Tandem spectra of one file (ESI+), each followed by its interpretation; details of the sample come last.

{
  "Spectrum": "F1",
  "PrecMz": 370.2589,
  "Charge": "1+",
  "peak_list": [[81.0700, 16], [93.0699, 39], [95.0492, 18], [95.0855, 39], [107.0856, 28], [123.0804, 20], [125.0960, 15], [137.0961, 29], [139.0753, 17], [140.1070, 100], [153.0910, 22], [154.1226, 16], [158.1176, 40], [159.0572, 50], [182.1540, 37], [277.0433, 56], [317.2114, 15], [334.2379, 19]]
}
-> Ion formula C20H36NO5+; adduct and structure open. tR 514 s.
Annotated peaks: 81.0700: C6H9+; 93.0699: C7H9+; 95.0492: C6H7O+; 95.0855: C7H11+; 107.0856: C8H11+; 125.0960: C8H13O+; 137.0961: C9H13O+; 139.0753: C8H11O2+; 153.0910: C9H13O2+; 154.1226: C9H16NO+; 158.1176: C8H16NO2+; 182.1540: C11H20NO+; 317.2114: C20H29O3+ loss of 2 H2O + NH3; 334.2379: C20H32NO3+ loss of 2 H2O

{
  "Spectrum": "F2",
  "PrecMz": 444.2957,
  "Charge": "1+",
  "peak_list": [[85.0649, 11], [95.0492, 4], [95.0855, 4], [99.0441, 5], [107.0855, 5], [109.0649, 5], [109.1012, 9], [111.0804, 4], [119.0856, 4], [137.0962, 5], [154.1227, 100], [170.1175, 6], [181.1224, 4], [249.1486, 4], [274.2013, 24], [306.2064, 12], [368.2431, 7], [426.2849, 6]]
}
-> Ion C23H42NO7+, likely [M+H]+ of C23H41NO7; structure open. Likely class: Carboxylic acids and derivatives. tR 514 s.
Annotated peaks: 85.0649: C5H9O+; 95.0492: C6H7O+; 95.0855: C7H11+; 99.0441: C5H7O2+; 107.0855: C8H11+; 109.0649: C7H9O+; 109.1012: C8H13+; 111.0804: C7H11O+; 119.0856: C9H11+; 137.0962: C9H13O+; 154.1227: C9H16NO+; 170.1175: C9H16NO2+; 181.1224: C11H17O2+; 274.2013: C14H28NO4+; 368.2431: C20H34NO5+ loss of C3H8O2; 426.2849: C23H40NO6+ loss of H2O

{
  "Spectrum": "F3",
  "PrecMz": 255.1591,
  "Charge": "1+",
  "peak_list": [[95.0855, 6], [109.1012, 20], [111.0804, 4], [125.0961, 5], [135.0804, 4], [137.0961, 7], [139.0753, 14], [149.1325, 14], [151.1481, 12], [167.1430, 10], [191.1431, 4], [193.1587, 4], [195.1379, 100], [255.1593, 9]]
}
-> Ion formula C14H23O4+; adduct and structure open. tR 515 s.
Annotated peaks: 95.0855: C7H11+; 109.1012: C8H13+; 125.0961: C8H13O+; 135.0804: C9H11O+; 137.0961: C9H13O+; 139.0753: C8H11O2+; 149.1325: C11H17+; 151.1481: C11H19+; 167.1430: C11H19O+ loss of C3H4O3; 191.1431: C13H19O+ loss of CH2O2 + H2O; 195.1379: C12H19O2+ loss of C2H4O2; 255.1593: C14H23O4+ precursor

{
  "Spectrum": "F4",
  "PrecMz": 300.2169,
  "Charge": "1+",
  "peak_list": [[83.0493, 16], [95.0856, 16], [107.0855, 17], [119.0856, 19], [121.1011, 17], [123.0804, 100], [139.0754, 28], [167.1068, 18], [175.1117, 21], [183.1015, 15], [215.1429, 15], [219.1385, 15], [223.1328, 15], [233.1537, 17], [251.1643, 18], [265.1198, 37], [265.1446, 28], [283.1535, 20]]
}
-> Ion C16H30NO4+, likely [M+NH4]+ of C16H26O4; structure open. tR 515 s.
Annotated peaks: 83.0493: C5H7O+; 95.0856: C7H11+; 107.0855: C8H11+; 119.0856: C9H11+; 139.0754: C8H11O2+; 167.1068: C10H15O2+; 183.1015: C10H15O3+; 215.1429: C15H19O+ loss of CH11NO3; 219.1385: C14H19O2+ loss of C2H11NO2; 223.1328: C13H19O3+ loss of C3H11NO; 233.1537: C15H21O2+ loss of CH9NO2; 251.1643: C15H23O3+ loss of CH7NO

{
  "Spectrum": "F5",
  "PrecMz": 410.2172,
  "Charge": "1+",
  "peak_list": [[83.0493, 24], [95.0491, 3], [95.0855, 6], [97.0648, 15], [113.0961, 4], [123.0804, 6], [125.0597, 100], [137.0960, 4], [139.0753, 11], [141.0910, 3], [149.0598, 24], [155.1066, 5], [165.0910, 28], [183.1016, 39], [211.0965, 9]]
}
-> Ion C21H32NO7+, likely [M+NH4]+ of C21H28O7; structure open. tR 517 s.
Annotated peaks: 83.0493: C5H7O+; 95.0855: C7H11+; 97.0648: C6H9O+; 125.0597: C7H9O2+; 139.0753: C8H11O2+; 149.0598: C9H9O2+; 155.1066: C9H15O2+; 165.0910: C10H13O2+; 183.1016: C10H15O3+; 211.0965: C11H15O4+

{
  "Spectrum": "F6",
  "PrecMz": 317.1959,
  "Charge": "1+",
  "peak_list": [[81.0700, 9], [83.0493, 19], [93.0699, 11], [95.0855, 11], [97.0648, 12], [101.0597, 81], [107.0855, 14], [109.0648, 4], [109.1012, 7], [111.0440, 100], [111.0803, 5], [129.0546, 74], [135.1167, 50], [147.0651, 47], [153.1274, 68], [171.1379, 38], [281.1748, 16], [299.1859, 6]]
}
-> Ion C16H29O6+, likely [M+H]+ of C16H28O6; structure open. tR 517 s.
Annotated peaks: 81.0700: C6H9+; 83.0493: C5H7O+; 93.0699: C7H9+; 95.0855: C7H11+; 97.0648: C6H9O+; 101.0597: C5H9O2+; 107.0855: C8H11+; 109.0648: C7H9O+; 109.1012: C8H13+; 111.0440: C6H7O2+; 111.0803: C7H11O+; 129.0546: C6H9O3+; 135.1167: C10H15+; 147.0651: C6H11O4+; 153.1274: C10H17O+; 171.1379: C10H19O2+; 281.1748: C16H25O4+ loss of 2 H2O; 299.1859: C16H27O5+ loss of H2O

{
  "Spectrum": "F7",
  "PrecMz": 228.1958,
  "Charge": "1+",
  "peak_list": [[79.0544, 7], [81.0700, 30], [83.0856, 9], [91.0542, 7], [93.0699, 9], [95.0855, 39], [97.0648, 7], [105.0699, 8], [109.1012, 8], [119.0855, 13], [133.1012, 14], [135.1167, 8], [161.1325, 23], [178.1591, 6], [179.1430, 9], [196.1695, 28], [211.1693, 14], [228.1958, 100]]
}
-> Ion formula C13H26NO2+; adduct and structure open. tR 519 s.
Annotated peaks: 79.0544: C6H7+; 81.0700: C6H9+; 83.0856: C6H11+; 91.0542: C7H7+; 93.0699: C7H9+; 95.0855: C7H11+; 97.0648: C6H9O+; 105.0699: C8H9+; 109.1012: C8H13+; 119.0855: C9H11+; 135.1167: C10H15+ loss of C3H11NO2; 161.1325: C12H17+ loss of CH9NO2; 178.1591: C12H20N+ loss of CH6O2; 179.1430: C12H19O+ loss of CH7NO; 196.1695: C12H22NO+ loss of CH4O; 211.1693: C13H23O2+ loss of NH3; 228.1958: C13H26NO2+ precursor

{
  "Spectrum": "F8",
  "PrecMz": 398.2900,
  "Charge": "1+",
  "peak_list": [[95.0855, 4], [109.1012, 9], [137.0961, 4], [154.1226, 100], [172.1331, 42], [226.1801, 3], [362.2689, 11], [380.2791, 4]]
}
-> Ion C22H40NO5+, likely [M+H]+ of C22H39NO5; structure open. Likely class: Fatty Acyls. tR 519 s.
Possible structures for C22H39NO5 [M+H]+ (probability): O=C(O)CCCCCCCCCCCC(=O)NCC1(CC(=O)O)CCCCC1 (in silico) 0.10; not listed 0.90
Annotated peaks: 109.1012: C8H13+; 154.1226: C9H16NO+; 172.1331: C9H18NO2+; 362.2689: C22H36NO3+ loss of 2 H2O; 380.2791: C22H38NO4+ loss of H2O

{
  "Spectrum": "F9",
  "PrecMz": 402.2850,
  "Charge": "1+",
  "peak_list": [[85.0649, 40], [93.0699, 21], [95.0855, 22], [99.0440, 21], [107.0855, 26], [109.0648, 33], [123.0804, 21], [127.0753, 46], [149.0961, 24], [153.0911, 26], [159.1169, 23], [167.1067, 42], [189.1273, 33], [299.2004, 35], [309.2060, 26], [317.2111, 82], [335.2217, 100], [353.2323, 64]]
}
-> Ion C21H40NO6+, likely [M+NH4]+ of C21H36O6; structure open. tR 519 s.
Annotated peaks: 85.0649: C5H9O+; 93.0699: C7H9+; 95.0855: C7H11+; 99.0440: C5H7O2+; 107.0855: C8H11+; 109.0648: C7H9O+; 127.0753: C7H11O2+; 149.0961: C10H13O+; 153.0911: C9H13O2+; 159.1169: C12H15+; 167.1067: C10H15O2+; 189.1273: C13H17O+; 299.2004: C20H27O2+; 309.2060: C18H29O4+ loss of C3H11NO2; 317.2111: C20H29O3+ loss of CH11NO3; 335.2217: C20H31O4+ loss of CH9NO2; 353.2323: C20H33O5+ loss of CH7NO

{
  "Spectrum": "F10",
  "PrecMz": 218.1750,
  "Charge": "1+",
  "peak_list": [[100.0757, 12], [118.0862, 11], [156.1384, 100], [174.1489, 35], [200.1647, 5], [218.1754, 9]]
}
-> Ion formula C11H24NO3+; adduct and structure open. tR 520 s.
Annotated peaks: 100.0757: C5H10NO+; 118.0862: C5H12NO2+; 156.1384: C9H18NO+ loss of C2H6O2; 174.1489: C9H20NO2+ loss of C2H4O; 200.1647: C11H22NO2+ loss of H2O; 218.1754: C11H24NO3+ precursor

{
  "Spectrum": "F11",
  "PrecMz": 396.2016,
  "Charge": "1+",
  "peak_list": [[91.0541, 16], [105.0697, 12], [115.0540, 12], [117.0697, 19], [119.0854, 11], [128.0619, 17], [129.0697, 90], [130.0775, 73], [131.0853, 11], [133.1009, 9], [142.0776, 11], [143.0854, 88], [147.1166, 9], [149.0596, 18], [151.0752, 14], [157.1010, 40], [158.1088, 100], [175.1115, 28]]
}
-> Ion C20H30NO7+, likely [M+NH4]+ of C20H26O7; structure open. tR 520 s.
Annotated peaks: 91.0541: C7H7+; 105.0697: C8H9+; 115.0540: C9H7+; 117.0697: C9H9+; 119.0854: C9H11+; 128.0619: C10H8+•; 129.0697: C10H9+; 130.0775: C10H10+•; 131.0853: C10H11+; 142.0776: C11H10+•; 143.0854: C11H11+; 147.1166: C11H15+; 149.0596: C9H9O2+; 151.0752: C9H11O2+; 157.1010: C12H13+; 158.1088: C12H14+•; 175.1115: C12H15O+

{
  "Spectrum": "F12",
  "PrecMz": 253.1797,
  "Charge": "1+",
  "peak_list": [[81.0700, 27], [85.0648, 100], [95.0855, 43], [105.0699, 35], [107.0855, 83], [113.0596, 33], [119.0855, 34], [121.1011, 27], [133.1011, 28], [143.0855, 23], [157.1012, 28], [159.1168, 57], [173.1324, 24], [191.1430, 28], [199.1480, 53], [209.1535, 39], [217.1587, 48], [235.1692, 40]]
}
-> Ion formula C15H25O3+; adduct and structure open. tR 521 s.
Annotated peaks: 81.0700: C6H9+; 85.0648: C5H9O+; 95.0855: C7H11+; 105.0699: C8H9+; 107.0855: C8H11+; 113.0596: C6H9O2+; 119.0855: C9H11+; 157.1012: C12H13+ loss of C3H12O3; 159.1168: C12H15+ loss of C3H10O3; 173.1324: C13H17+ loss of C2H8O3; 191.1430: C13H19O+ loss of C2H6O2; 199.1480: C15H19+ loss of 3 H2O; 209.1535: C13H21O2+ loss of C2H4O; 217.1587: C15H21O+ loss of 2 H2O; 235.1692: C15H23O2+ loss of H2O

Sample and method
Source given for the study: environmental samples
Acquired on: Q Exactive
Study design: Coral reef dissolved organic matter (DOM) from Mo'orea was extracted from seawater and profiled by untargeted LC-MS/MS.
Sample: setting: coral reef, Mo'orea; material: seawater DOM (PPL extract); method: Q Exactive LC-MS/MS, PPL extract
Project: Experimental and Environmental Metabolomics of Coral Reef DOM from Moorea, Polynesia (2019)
